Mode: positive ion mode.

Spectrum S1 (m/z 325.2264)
>25%: 86.097 [C5H12N+]	91.054 [C7H7+] | 5-25%: 56.050 [C3H6N+]	71.049 [C4H7O+]	84.081 [C5H10N+]	85.084	87.098	92.055	96.089	112.072	120.080 [C8H10N+]	122.096 [C8H12N+]	124.040	133.053	148.084	148.110	149.093	153.049	153.076	173.104	311.983 | <5%: 106.070	119.071	128.057	145.096
Interpretation: The ion is C21H29N2O+. Estimated probability 0.99. Eluted at 2.0 min.

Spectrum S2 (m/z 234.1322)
>25%: 57.034 [C3H5O+]	58.065 [C3H8N+]	60.081 [C3H10N+]	73.030 [C3H5O2+]	75.007 [C2H3O3+]	104.107 [C5H14NO+] | 5-25%: 55.020	57.085	58.040	91.060	92.042	96.082 [C6H10N+]	103.040	106.066 [C7H8N+]	135.091	174.048	190.041	209.121
Interpretation: The ion is C10H20NO5+. Estimated probability 1.00. Eluted at 5.3 min.
Possible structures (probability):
- C[N+](C)(C)CCOC(=O)C(O)CCC(=O)O as [M]+ (in silico) 0.09
- Hydroxypropionylcarnitine, C[N+](C)(C)CC(CC(=O)[O-])OC(=O)CCO as [M+H]+ 0.06
- none of these 0.85

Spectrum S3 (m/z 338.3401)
>25%: 55.054 [C4H7+]	57.070 [C4H9+]	69.070 [C5H9+]	83.085 [C6H11+] | 5-25%: 55.016	58.075	67.054 [C5H7+]	70.073	71.087 [C5H11+]	79.054 [C6H7+]	81.070 [C6H9+]	84.088	88.075 [C4H10NO+]	95.083	97.100 [C7H13+]	111.078	121.094 | <5%: 96.078	97.067	107.087	127.114	128.105
Interpretation: The ion is C22H44NO+. Estimated probability 1.00. Eluted at 4.9 min.

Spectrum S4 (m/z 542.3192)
>25%: 86.098 [C5H12N+]	104.107 [C5H14NO+]	184.074 | 5-25%: 60.080 [C3H10N+]	67.053 [C5H7+]	70.065 [C4H8N+]	81.068	98.096 [C6H12N+]	124.999 [C2H6O4P+]	185.078	265.190 [C13H30O3P+]	444.269 [C26H39NO3P+ (loss of C2H10O4)] | <5%: 111.082	114.058	130.078	192.115	315.162	501.414	538.287
Interpretation: lysophosphatidylcholine; LPC 20:5; C28H48NO7P; [M+H]+. The chain is known only by its carbons and double bonds. Eluted at 3.0 min.

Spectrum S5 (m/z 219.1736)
>25%: 53.038 [C4H5+]	55.053	65.037 [C5H5+]	67.053 [C5H7+]	69.070 [C5H9+]	79.055 [C6H7+]	91.053 [C7H7+]	93.068	105.071 [C8H9+]	119.084 [C9H11+]	128.060	133.061	145.100 [C11H13+ (loss of C4H10O)]	147.077	159.112	160.125 | 5-25%: 51.021 [C4H3+]	51.990	56.049	81.073	96.078	104.057	121.102 [C9H13+ (loss of C6H10O)]	131.085 [C10H11+ (loss of C5H12O)]	139.029	142.073	147.105	155.078	156.099	162.106	162.134	173.099	174.096	187.111	189.131	189.954
Interpretation: The ion is C15H23O+. Estimated probability 0.99. Eluted at 2.7 min.

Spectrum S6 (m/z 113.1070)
>25%: 56.051 [C3H6N+ (loss of C3H7N)]	68.049 [C4H6N+ (loss of C2H7N)]	70.066 [C4H8N+ (loss of C2H5N)]	73.052	84.079 [C5H10N+ (loss of CH3N)]	113.107 [precursor] | 5-25%: 54.032	57.935	83.062
Interpretation: The ion is C6H13N2+. Estimated probability 1.00. Eluted at 0.3 min.

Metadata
Source given for the study: Marine sponges, algae and tunicates
Study design: The study prioritised one sponge extract containing a new alkaloid family.
Run details: material: marine sponge n-BuOH extract; extract: n-BuOH partition of EtOH extract; method: UPLC-QTOF MS/MS, Agilent 6545
Study: Marine Specimens Lab
Accession: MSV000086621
